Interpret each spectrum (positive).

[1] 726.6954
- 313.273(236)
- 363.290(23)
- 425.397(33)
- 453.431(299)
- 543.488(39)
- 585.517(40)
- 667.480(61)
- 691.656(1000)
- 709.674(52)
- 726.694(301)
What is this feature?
Head-group and chain ions give diacylglycerol: DG 16:0_26:0, C45H88O5, [M+NH4]+. Eluted at 595 s.
Assigned peaks: m/z 726.694 C45H92NO5+ (precursor); m/z 709.674 C45H89O5+ (loss of NH3); m/z 453.431 C29H57O3+; m/z 313.273 C19H37O3+

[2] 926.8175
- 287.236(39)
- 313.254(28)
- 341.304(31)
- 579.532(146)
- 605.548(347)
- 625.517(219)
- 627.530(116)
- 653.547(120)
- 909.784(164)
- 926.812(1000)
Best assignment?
Level 4: C59H108NO6+. Eluted at 634 s.
Assigned peaks: m/z 926.812 C59H108NO6+ (precursor); m/z 341.304 C21H41O3+; m/z 313.254 C22H33O+; m/z 287.236 C20H31O+

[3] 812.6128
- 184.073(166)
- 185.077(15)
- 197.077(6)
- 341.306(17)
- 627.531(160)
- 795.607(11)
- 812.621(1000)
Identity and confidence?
Fragments are those of a phosphatidylcholine. Mass fits PC 38:3, C46H86NO8P, as [M+H]+. Eluted at 526 s.
Assigned peaks: m/z 812.621 C46H87NO8P+ (precursor); m/z 341.306 C21H41O3+; m/z 184.073 C5H15NO4P+

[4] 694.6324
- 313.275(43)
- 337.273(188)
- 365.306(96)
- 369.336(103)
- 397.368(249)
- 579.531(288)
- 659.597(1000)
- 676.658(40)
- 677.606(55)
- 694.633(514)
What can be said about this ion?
diacylglycerol; DG 40:2; C43H80O5; [M+NH4]+. Eluted at 538 s.
Assigned peaks: m/z 694.633 C43H84NO5+ (precursor); m/z 677.606 C43H81O5+ (loss of NH3); m/z 659.597 C43H79O4+ (loss of H2O + NH3); m/z 397.368 C25H49O3+; m/z 369.336 C23H45O3+; m/z 365.306 C23H41O3+; m/z 337.273 C21H37O3+; m/z 313.275 C19H37O3+

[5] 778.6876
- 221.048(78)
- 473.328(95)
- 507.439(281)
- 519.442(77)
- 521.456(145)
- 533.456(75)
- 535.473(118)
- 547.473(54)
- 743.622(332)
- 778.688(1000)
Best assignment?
The ion is best explained as C48H92NO6+. Eluted at 578 s.
Assigned peaks: m/z 778.688 C48H92NO6+ (precursor); m/z 547.473 C35H63O4+; m/z 535.473 C34H63O4+; m/z 533.456 C34H61O4+; m/z 521.456 C33H61O4+; m/z 519.442 C33H59O4+; m/z 507.439 C32H59O4+

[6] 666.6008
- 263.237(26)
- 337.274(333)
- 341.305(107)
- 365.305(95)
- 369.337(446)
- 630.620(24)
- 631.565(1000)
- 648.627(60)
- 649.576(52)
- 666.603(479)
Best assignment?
DG 18:2_20:0, C41H76O5, [M+NH4]+; diacylglycerol by its class-specific fragments. Eluted at 513 s.
Assigned peaks: m/z 666.603 C41H80NO5+ (precursor); m/z 649.576 C41H77O5+ (loss of NH3); m/z 631.565 C41H75O4+ (loss of H2O + NH3); m/z 369.337 C23H45O3+; m/z 365.305 C23H41O3+; m/z 341.305 C21H41O3+; m/z 337.274 C21H37O3+

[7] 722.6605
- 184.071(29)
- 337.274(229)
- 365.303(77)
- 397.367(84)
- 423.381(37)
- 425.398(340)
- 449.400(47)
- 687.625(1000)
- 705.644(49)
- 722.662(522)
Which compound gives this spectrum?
[M+NH4]+ of DG 18:2_24:0, C45H84O5 (rule-based lipid annotation). Eluted at 559 s.
Assigned peaks: m/z 722.662 C45H88NO5+ (precursor); m/z 705.644 C45H85O5+ (loss of NH3); m/z 449.400 C29H53O3+; m/z 425.398 C27H53O3+; m/z 397.367 C25H49O3+; m/z 337.274 C21H37O3+

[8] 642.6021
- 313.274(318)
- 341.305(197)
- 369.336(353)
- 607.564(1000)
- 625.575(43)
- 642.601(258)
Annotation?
diacylglycerol; DG 36:0; C39H76O5; [M+NH4]+. Sum composition; the individual chains are not resolved. Eluted at 528 s.
Assigned peaks: m/z 642.601 C39H80NO5+ (precursor); m/z 625.575 C39H77O5+ (loss of NH3); m/z 607.564 C39H75O4+ (loss of H2O + NH3); m/z 369.336 C23H45O3+; m/z 341.305 C21H41O3+; m/z 313.274 C19H37O3+

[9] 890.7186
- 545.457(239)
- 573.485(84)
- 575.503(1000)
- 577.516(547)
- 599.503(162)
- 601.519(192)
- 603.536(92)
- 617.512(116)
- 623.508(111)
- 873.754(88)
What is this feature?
Level 3: TG 54:9 | C57H92O6 | [M+NH4]+. Eluted at 581 s.
Assigned peaks: m/z 623.508 C41H67O4+; m/z 603.536 C39H71O4+; m/z 601.519 C39H69O4+; m/z 599.503 C39H67O4+; m/z 575.503 C37H67O4+; m/z 545.457 C35H61O4+

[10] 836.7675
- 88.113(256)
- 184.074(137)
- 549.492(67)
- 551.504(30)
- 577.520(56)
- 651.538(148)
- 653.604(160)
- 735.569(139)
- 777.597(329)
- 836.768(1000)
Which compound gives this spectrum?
Level 4: C52H102NO6+. Eluted at 588 s.
Assigned peaks: m/z 836.768 C52H102NO6+ (precursor); m/z 577.520 C37H69O4+; m/z 551.504 C35H67O4+; m/z 549.492 C35H65O4+; m/z 184.074 C9H12O4+•

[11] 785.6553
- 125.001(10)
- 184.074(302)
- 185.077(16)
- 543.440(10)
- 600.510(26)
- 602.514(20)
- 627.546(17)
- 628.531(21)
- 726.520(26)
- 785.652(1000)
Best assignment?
sphingomyelin; SM 40:2;O2; C45H89N2O6P; [M+H]+. Eluted at 587 s.
Assigned peaks: m/z 785.652 C45H90N2O6P+ (precursor); m/z 627.546 C38H76O4P+ (loss of C7H14N2O2); m/z 600.510 C35H71NO4P+ (loss of C10H19NO2); m/z 184.074 C5H15NO4P+

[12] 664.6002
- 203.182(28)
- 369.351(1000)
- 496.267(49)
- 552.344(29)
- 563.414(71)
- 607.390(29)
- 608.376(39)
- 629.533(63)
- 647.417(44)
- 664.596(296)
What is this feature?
CE 18:3, C45H74O2, [M+NH4]+; cholesteryl ester by its class-specific fragments. Eluted at 633 s.
Assigned peaks: m/z 369.351 C27H45+

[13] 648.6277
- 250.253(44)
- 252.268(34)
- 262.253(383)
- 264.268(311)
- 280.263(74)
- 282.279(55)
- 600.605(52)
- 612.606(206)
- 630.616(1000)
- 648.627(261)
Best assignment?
Level 3: Cer 42:2;O2 | C42H81NO3 | [M+H]+. Eluted at 508 s.
Assigned peaks: m/z 648.627 C42H82NO3+ (precursor); m/z 612.606 C42H78NO+ (loss of 2 H2O); m/z 282.279 C18H36NO+; m/z 280.263 C18H34NO+; m/z 264.268 C18H34N+; m/z 262.253 C18H32N+; m/z 250.253 C17H32N+

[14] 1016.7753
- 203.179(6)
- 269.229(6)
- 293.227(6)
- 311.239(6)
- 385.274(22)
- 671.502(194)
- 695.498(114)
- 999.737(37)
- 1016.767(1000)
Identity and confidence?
C67H102NO6+; most likely C67H98O6 as [M+NH4]+. No structure assigned. Likely class: Glycerolipids. Eluted at 583 s.
Assigned peaks: m/z 1016.767 C67H102NO6+ (precursor); m/z 671.502 C45H67O4+; m/z 385.274 C25H37O3+

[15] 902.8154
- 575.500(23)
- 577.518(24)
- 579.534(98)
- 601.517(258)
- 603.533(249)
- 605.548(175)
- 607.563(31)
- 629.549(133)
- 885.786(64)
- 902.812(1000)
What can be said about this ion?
Level 4: C57H108NO6+. Eluted at 641 s.
Assigned peaks: m/z 902.812 C57H108NO6+ (precursor); m/z 629.549 C41H73O4+; m/z 605.548 C39H73O4+; m/z 603.533 C39H71O4+; m/z 601.517 C39H69O4+; m/z 579.534 C37H71O4+; m/z 577.518 C37H69O4+

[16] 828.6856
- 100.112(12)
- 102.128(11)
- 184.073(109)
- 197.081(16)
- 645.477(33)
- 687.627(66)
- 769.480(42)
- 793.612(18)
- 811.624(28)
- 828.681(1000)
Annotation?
Level 3: PC O-40:2 | C48H94NO7P | [M+H]+. Eluted at 526 s.
Assigned peaks: m/z 828.681 C48H95NO7P+ (precursor); m/z 687.627 C45H83O4+ (loss of C3H12NO3P); m/z 197.081 C10H13O4+; m/z 184.073 C5H15NO4P+; m/z 102.128 C6H16N+; m/z 100.112 C6H14N+

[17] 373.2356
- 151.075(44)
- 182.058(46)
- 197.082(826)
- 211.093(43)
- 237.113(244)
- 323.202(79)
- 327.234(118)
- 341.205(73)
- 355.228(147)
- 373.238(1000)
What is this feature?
Ion formula C23H33O4+; adduct and structure open. Eluted at 569 s.
Assigned peaks: m/z 373.238 C23H33O4+ (precursor); m/z 355.228 C23H31O3+ (loss of H2O); m/z 327.234 C22H31O2+ (loss of CH2O2); m/z 323.202 C22H27O2+ (loss of CH6O2); m/z 237.113 C13H17O4+ (loss of C10H16); m/z 197.082 C10H13O4+ (loss of C13H20); m/z 151.075 C9H11O2+
Ranked candidates for C23H32O4 [M+H]+: Metachromin T, COc1cc(OC)c2c(c1O)C=CC(C)(CCC1(C)CCC=C(C)C1C)O2 0.05; CC=C(CC1=C(C)C(=O)C(OC)=C(OC)C1=O)CC(C)(C)CC=C1CC1C 0.04; COC1=CC(=O)C(OC)=C(CC2(C)C(C)CCC3(C)C(C)=CCCC32)C1=O 0.03; something else 0.88

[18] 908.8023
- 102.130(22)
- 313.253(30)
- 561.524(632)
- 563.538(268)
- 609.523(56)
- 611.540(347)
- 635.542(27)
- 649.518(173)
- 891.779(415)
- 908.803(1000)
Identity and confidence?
C59H106NO5+; most likely C59H102O5 as [M+NH4]+. No structure assigned. Likely class: Glycerolipids. Eluted at 631 s.
Assigned peaks: m/z 908.803 C59H106NO5+ (precursor); m/z 891.779 C59H103O5+ (loss of NH3); m/z 635.542 C43H71O3+; m/z 611.540 C41H71O3+; m/z 609.523 C41H69O3+; m/z 563.538 C37H71O3+; m/z 561.524 C37H69O3+; m/z 313.253 C22H33O+

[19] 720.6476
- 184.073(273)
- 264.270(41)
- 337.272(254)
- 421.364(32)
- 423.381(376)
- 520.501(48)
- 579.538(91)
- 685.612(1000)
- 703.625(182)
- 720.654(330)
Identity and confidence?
Lipid: DG 18:2_24:1 (C45H82O5, [M+NH4]+). Eluted at 542 s.
Assigned peaks: m/z 720.654 C45H86NO5+ (precursor); m/z 703.625 C45H83O5+ (loss of NH3); m/z 685.612 C45H81O4+ (loss of H2O + NH3); m/z 579.538 C37H71O4+ (loss of C8H15NO); m/z 264.270 C18H34N+

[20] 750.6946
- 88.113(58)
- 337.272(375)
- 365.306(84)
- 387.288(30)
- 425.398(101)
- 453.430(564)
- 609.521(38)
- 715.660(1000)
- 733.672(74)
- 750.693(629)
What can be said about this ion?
Level 3: DG 18:2_26:0 | C47H88O5 | [M+NH4]+. Eluted at 582 s.
Assigned peaks: m/z 750.693 C47H92NO5+ (precursor); m/z 733.672 C47H89O5+ (loss of NH3); m/z 715.660 C47H87O4+ (loss of H2O + NH3); m/z 453.430 C29H57O3+; m/z 425.398 C27H53O3+; m/z 365.306 C23H41O3+

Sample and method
Species: Mus musculus
Enos background: +/+
Genotype: db/db
Health: diabetic
Material: kidney
Project: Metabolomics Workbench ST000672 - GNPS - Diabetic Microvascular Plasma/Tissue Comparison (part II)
